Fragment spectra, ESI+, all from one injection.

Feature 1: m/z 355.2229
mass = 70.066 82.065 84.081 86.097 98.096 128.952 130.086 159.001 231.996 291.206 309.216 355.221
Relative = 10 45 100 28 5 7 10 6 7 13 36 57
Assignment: Formula C18H30N2O5 ([M+H]+), rings plus double bonds: 5. No structure assigned. RT = 2.9 min.
Peak assignments: 355.221 = C18H31N2O5+ precursor; 309.216 = C17H29N2O3+ loss of CH2O2; 291.206 = C17H27N2O2+ loss of CH2O2 + H2O; 130.086 = C6H12NO2+; 98.096 = C6H12N+; 86.097 = C5H12N+; 84.081 = C5H10N+; 82.065 = C5H8N+; 70.066 = C4H8N+

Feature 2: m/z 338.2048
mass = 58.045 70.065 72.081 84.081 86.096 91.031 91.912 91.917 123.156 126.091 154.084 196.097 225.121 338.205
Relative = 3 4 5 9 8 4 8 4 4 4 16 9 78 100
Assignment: Ion C15H29N3NaO4+, likely [M+Na]+ of C15H29N3O4; structure open. RT = 2.8 min.
Peak assignments: 338.205 = C15H29N3NaO4+ precursor; 225.121 = C9H18N2NaO3+ loss of C6H11NO; 196.097 = C10H14NO3+ loss of C5H15N2NaO; 154.084 = C6H13NNaO2+ loss of C9H16N2O2; 126.091 = C7H12NO+; 86.096 = C5H12N+; 84.081 = C5H10N+; 72.081 = C4H10N+; 70.065 = C4H8N+

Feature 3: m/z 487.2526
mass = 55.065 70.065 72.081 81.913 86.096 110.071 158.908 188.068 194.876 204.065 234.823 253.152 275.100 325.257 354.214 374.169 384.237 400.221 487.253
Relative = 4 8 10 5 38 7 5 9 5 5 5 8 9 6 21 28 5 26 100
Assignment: Ion C23H36N4NaO6+, likely [M+Na]+ of C23H36N4O6; structure open. RT = 2.9 min.
Peak assignments: 487.253 = C23H36N4NaO6+ precursor; 400.221 = C20H31N3NaO4+ loss of C3H5NO2; 374.169 = C17H25N3NaO5+ loss of C6H11NO; 354.214 = C19H29N3NaO2+ loss of C4H7NO4; 275.100 = C12H16N2NaO4+; 204.065 = C11H10NO3+; 188.068 = C9H11NNaO2+; 110.071 = C5H8N3+; 86.096 = C5H12N+; 72.081 = C4H10N+; 70.065 = C4H8N+
Candidates for C23H36N4O6 [M+Na]+, with the chance of each: CCC(C)C(N)C(=O)NC(C(=O)NC(Cc1ccccc1)C(=O)NC(CO)C(=O)O)C(C)C (in silico) (0.14); none of these (0.86)

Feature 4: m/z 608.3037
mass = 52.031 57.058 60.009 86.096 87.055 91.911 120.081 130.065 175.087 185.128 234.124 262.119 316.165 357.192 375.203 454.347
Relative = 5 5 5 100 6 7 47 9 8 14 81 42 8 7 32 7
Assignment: Ion C27H42N7O9+, likely [M+H]+ of C27H41N7O9; structure open. RT = 2.7 min.
Peak assignments: 375.203 = C19H27N4O4+; 316.165 = C17H22N3O3+; 262.119 = C13H16N3O3+; 234.124 = C12H16N3O2+; 185.128 = C9H17N2O2+; 175.087 = C10H11N2O+; 130.065 = C9H8N+; 120.081 = C8H10N+; 87.055 = C3H7N2O+; 86.096 = C5H12N+

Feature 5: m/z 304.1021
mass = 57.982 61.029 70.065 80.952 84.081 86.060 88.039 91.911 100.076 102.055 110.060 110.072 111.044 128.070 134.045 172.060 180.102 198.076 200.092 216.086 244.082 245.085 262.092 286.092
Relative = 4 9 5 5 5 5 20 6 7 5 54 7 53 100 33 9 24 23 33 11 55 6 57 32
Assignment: Ion formula C12H18NO8+; adduct and structure open. RT = 2.9 min.
Peak assignments: 286.092 = C12H16NO7+ loss of H2O; 262.092 = C10H16NO7+ loss of C2H2O; 244.082 = C10H14NO6+ loss of C2H4O2; 216.086 = C9H14NO5+ loss of C3H4O3; 200.092 = C9H14NO4+ loss of C3H4O4; 198.076 = C9H12NO4+ loss of C3H6O4; 180.102 = C10H14NO2+ loss of C2H4O6; 172.060 = C7H10NO4+ loss of C5H8O4; 134.045 = C4H8NO4+ loss of C8H10O4; 128.070 = C6H10NO2+ loss of C6H8O6; 111.044 = C6H7O2+ loss of C6H11NO6; 110.060 = C6H8NO+ loss of C6H10O7; 102.055 = C4H8NO2+; 100.076 = C5H10NO+; 88.039 = C3H6NO2+; 86.060 = C4H8NO+; 84.081 = C5H10N+; 70.065 = C4H8N+; 61.029 = C2H5O2+

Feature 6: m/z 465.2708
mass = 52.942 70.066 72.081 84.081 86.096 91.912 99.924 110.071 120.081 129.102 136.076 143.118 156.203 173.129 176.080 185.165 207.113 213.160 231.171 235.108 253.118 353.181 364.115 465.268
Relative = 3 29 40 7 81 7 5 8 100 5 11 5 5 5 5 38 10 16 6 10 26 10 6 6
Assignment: Ion C23H37N4O6+, likely [M+H]+ of C23H36N4O6; structure open. Class: Polypeptides. RT = 2.9 min.
Peak assignments: 465.268 = C23H37N4O6+ precursor; 353.181 = C16H25N4O5+ loss of C7H12O; 253.118 = C12H17N2O4+; 235.108 = C12H15N2O3+; 231.171 = C11H23N2O3+; 213.160 = C11H21N2O2+; 207.113 = C11H15N2O2+; 185.165 = C10H21N2O+; 173.129 = C8H17N2O2+; 143.118 = C7H15N2O+; 136.076 = C8H10NO+; 129.102 = C6H13N2O+; 120.081 = C8H10N+; 110.071 = C5H8N3+; 86.096 = C5H12N+; 84.081 = C5H10N+; 72.081 = C4H10N+; 70.066 = C4H8N+
Candidates for C23H36N4O6 [M+H]+, with the chance of each: CC(C)CC(NC(=O)C(N)C(C)C)C(=O)NC(Cc1ccccc1)C(=O)NC(CO)C(=O)O (in silico) (0.13); CCC(C)C(NC(=O)C(N)C(C)C)C(=O)NC(Cc1ccccc1)C(=O)NC(CO)C(=O)O (in silico) (0.05); none of these (0.82)

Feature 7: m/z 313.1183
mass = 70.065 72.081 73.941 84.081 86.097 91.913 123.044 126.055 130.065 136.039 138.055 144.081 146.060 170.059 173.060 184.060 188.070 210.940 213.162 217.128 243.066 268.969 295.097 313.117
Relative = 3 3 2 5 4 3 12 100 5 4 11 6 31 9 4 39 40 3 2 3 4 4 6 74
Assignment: Ion C17H17N2O4+, likely [M+H]+ of C17H16N2O4; structure open. RT = 2.7 min.
Peak assignments: 313.117 = C17H17N2O4+ precursor; 243.066 = C14H11O4+ loss of C3H6N2; 188.070 = C11H10NO2+ loss of C6H7NO2; 184.060 = C8H10NO4+ loss of C9H7N; 170.059 = C11H8NO+ loss of C6H9NO3; 146.060 = C9H8NO+ loss of C8H9NO3; 144.081 = C10H10N+ loss of C7H7NO4; 138.055 = C7H8NO2+ loss of C10H9NO2; 136.039 = C7H6NO2+ loss of C10H11NO2; 130.065 = C9H8N+ loss of C8H9NO4; 126.055 = C6H8NO2+ loss of C11H9NO2; 123.044 = C7H7O2+ loss of C10H10N2O2; 84.081 = C5H10N+
Candidates for C17H16N2O4 [M+H]+, with the chance of each: Calipyridone C, Cc1cc(O)cc(=O)n1C(Cc1c[nH]c2ccccc12)C(=O)O (0.50); 2-(2,6-dihydroxyanilino)-3-(1H-indol-3-yl)propanoic acid, O=C(O)C(Cc1c[nH]c2ccccc12)Nc1c(O)cccc1O (0.03); none of these (0.47)

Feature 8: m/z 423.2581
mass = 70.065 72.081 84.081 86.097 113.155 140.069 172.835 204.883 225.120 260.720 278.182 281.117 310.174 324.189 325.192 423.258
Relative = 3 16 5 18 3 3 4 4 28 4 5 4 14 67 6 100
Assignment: Ion C19H36N4NaO5+, likely [M+Na]+ of C19H36N4O5; structure open. RT = 2.7 min.
Peak assignments: 423.258 = C19H36N4NaO5+ precursor; 324.189 = C14H27N3NaO4+ loss of C5H9NO; 310.174 = C13H25N3NaO4+ loss of C6H11NO; 140.069 = C5H11NNaO2+; 86.097 = C5H12N+; 84.081 = C5H10N+; 72.081 = C4H10N+; 70.065 = C4H8N+

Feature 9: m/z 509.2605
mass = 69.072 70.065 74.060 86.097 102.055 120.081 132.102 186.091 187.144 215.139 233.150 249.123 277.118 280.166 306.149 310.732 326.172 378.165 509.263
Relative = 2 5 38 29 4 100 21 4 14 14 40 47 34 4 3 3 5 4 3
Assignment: Ion C24H37N4O8+, likely [M+H]+ of C24H36N4O8; structure open. RT = 2.8 min.
Peak assignments: 509.263 = C24H37N4O8+ precursor; 378.165 = C18H24N3O6+ loss of C6H13NO2; 280.166 = C14H22N3O3+; 277.118 = C14H17N2O4+; 249.123 = C13H17N2O3+; 233.150 = C10H21N2O4+; 215.139 = C10H19N2O3+; 187.144 = C9H19N2O2+; 186.091 = C12H12NO+; 132.102 = C6H14NO2+; 120.081 = C8H10N+; 102.055 = C4H8NO2+; 86.097 = C5H12N+; 74.060 = C3H8NO+; 70.065 = C4H8N+

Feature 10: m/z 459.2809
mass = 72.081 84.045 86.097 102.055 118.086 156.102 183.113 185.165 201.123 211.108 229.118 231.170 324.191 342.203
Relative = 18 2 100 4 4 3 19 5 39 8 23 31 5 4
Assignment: Ion C21H39N4O7+, likely [M+H]+ of C21H38N4O7; structure open. RT = 2.7 min.
Peak assignments: 324.191 = C16H26N3O4+ loss of C5H13NO3; 231.170 = C11H23N2O3+; 229.118 = C10H17N2O4+; 211.108 = C10H15N2O3+; 201.123 = C9H17N2O3+; 185.165 = C10H21N2O+; 183.113 = C9H15N2O2+; 118.086 = C5H12NO2+; 86.097 = C5H12N+; 72.081 = C4H10N+
Candidates for C21H38N4O7 [M+H]+, with the chance of each: CC(C)CC(NC(=O)C(NC(=O)C(N)CCC(=O)O)C(C)C)C(=O)NC(C(=O)O)C(C)C (in silico) (0.16); none of these (0.84)

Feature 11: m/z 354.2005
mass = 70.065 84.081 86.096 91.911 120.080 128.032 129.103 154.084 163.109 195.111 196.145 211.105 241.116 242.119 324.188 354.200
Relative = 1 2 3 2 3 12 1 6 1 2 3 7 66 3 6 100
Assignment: Ion C15H29N3NaO5+, likely [M+Na]+ of C15H29N3O5; structure open. RT = 2.7 min.
Peak assignments: 354.200 = C15H29N3NaO5+ precursor; 241.116 = C9H18N2NaO4+ loss of C6H11NO; 211.105 = C8H16N2NaO3+ loss of C7H13NO2; 196.145 = C10H18N3O+ loss of C5H11NaO4; 154.084 = C6H13NNaO2+; 128.032 = C3H7NNaO3+; 120.080 = C8H10N+; 86.096 = C5H12N+

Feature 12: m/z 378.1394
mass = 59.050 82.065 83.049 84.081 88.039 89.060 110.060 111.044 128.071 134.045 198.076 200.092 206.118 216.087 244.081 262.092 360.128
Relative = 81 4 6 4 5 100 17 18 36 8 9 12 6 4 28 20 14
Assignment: Ion formula C15H24NO10+; adduct and structure open. RT = 2.9 min.
Peak assignments: 360.128 = C15H22NO9+ loss of H2O; 262.092 = C10H16NO7+ loss of C5H8O3; 244.081 = C10H14NO6+ loss of C5H10O4; 206.118 = C12H16NO2+ loss of C3H8O8; 200.092 = C9H14NO4+ loss of C6H10O6; 198.076 = C9H12NO4+ loss of C6H12O6; 134.045 = C4H8NO4+; 128.071 = C6H10NO2+; 111.044 = C6H7O2+; 110.060 = C6H8NO+; 89.060 = C4H9O2+; 88.039 = C3H6NO2+; 84.081 = C5H10N+; 83.049 = C5H7O+; 59.050 = C3H7O+

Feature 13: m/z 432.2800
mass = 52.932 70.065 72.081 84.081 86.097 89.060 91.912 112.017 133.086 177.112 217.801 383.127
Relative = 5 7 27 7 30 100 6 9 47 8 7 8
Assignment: Ion formula C18H42NO10+; adduct and structure open. Class: Organooxygen compounds. RT = 2.6 min.
Peak assignments: 177.112 = C8H17O4+; 133.086 = C6H13O3+; 89.060 = C4H9O2+

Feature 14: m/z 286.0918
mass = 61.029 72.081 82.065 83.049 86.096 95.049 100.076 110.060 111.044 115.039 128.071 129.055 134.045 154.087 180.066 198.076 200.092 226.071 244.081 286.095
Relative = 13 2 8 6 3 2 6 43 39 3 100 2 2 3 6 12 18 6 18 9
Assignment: Ion formula C12H16NO7+; adduct and structure open. Class: Carboxylic acids and derivatives. RT = 2.9 min.
Peak assignments: 286.095 = C12H16NO7+ precursor; 244.081 = C10H14NO6+ loss of C2H2O; 226.071 = C10H12NO5+ loss of C2H4O2; 200.092 = C9H14NO4+ loss of C3H2O3; 198.076 = C9H12NO4+ loss of C3H4O3; 180.066 = C9H10NO3+ loss of C3H6O4; 128.071 = C6H10NO2+ loss of C6H6O5; 111.044 = C6H7O2+ loss of C6H9NO5; 110.060 = C6H8NO+ loss of C6H8O6; 100.076 = C5H10NO+ loss of C7H6O6; 83.049 = C5H7O+; 82.065 = C5H8N+; 61.029 = C2H5O2+

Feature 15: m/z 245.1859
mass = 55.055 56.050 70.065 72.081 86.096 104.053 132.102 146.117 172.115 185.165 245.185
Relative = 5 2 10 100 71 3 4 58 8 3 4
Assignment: Ion C12H25N2O3+, likely [M+H]+ of C12H24N2O3; structure open. RT = 2.7 min.
Peak assignments: 245.185 = C12H25N2O3+ precursor; 146.117 = C7H16NO2+ loss of C5H9NO; 86.096 = C5H12N+ loss of C7H13NO3; 72.081 = C4H10N+ loss of C8H15NO3; 70.065 = C4H8N+ loss of C8H17NO3; 55.055 = C4H7+ loss of C8H18N2O3

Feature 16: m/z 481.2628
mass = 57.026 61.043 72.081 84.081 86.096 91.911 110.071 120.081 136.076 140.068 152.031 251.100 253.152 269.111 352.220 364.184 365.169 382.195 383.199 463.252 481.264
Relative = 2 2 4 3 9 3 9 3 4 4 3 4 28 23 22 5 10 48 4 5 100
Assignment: Ion C21H38N4NaO7+, likely [M+Na]+ of C21H38N4O7; structure open. This ion alone may not settle the call. RT = 2.7 min.
Peak assignments: 481.264 = C21H38N4NaO7+ precursor; 463.252 = C21H36N4NaO6+ loss of H2O; 382.195 = C16H29N3NaO6+ loss of C5H9NO; 364.184 = C16H27N3NaO5+ loss of C5H11NO2; 352.220 = C16H31N3NaO4+ loss of C5H7NO3; 269.111 = C10H18N2NaO5+; 251.100 = C10H16N2NaO4+; 152.031 = C5H7NNaO3+; 140.068 = C5H11NNaO2+; 136.076 = C8H10NO+; 120.081 = C8H10N+; 110.071 = C5H8N3+; 86.096 = C5H12N+; 84.081 = C5H10N+; 72.081 = C4H10N+

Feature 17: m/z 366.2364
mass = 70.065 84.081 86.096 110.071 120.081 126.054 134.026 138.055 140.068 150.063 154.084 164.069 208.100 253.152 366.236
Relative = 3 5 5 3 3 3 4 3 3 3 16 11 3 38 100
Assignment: Ion C17H33N3NaO4+, likely [M+Na]+ of C17H33N3O4; structure open. RT = 2.8 min.
Peak assignments: 366.236 = C17H33N3NaO4+ precursor; 253.152 = C11H22N2NaO3+ loss of C6H11NO; 164.069 = C7H11NNaO2+; 154.084 = C6H13NNaO2+; 140.068 = C5H11NNaO2+; 138.055 = C7H8NO2+; 126.054 = C6H8NO2+; 120.081 = C8H10N+; 110.071 = C5H8N3+; 86.096 = C5H12N+; 84.081 = C5H10N+; 70.065 = C4H8N+

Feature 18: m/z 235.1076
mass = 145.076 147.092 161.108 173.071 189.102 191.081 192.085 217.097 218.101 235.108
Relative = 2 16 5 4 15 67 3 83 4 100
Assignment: Ion formula C12H15N2O3+; adduct and structure open. RT = 2.9 min.
Peak assignments: 235.108 = C12H15N2O3+ precursor; 217.097 = C12H13N2O2+ loss of H2O; 191.081 = C10H11N2O2+ loss of C2H4O; 189.102 = C11H13N2O+ loss of CH2O2; 173.071 = C10H9N2O+ loss of C2H6O2; 161.108 = C10H13N2+ loss of C2H2O3; 147.092 = C9H11N2+ loss of C3H4O3

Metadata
Organism: Mus musculus
Acquired on: Q Exactive
Run details: strain: C57BL/6N; latitude and longitude as deposited: 40.10 N, 107.25 W; treatment: heat-killed Mycobacterium vaccae immunization (vs vehicle); time: day 62; setting: chronic disruption of rhythms; method: C18 reverse phase, positive mode, Q Exactive; social defeat: SD; material: feces
Title: ONR Primary - Stool
Keywords: GNPS, stool, sleep, metabolomics
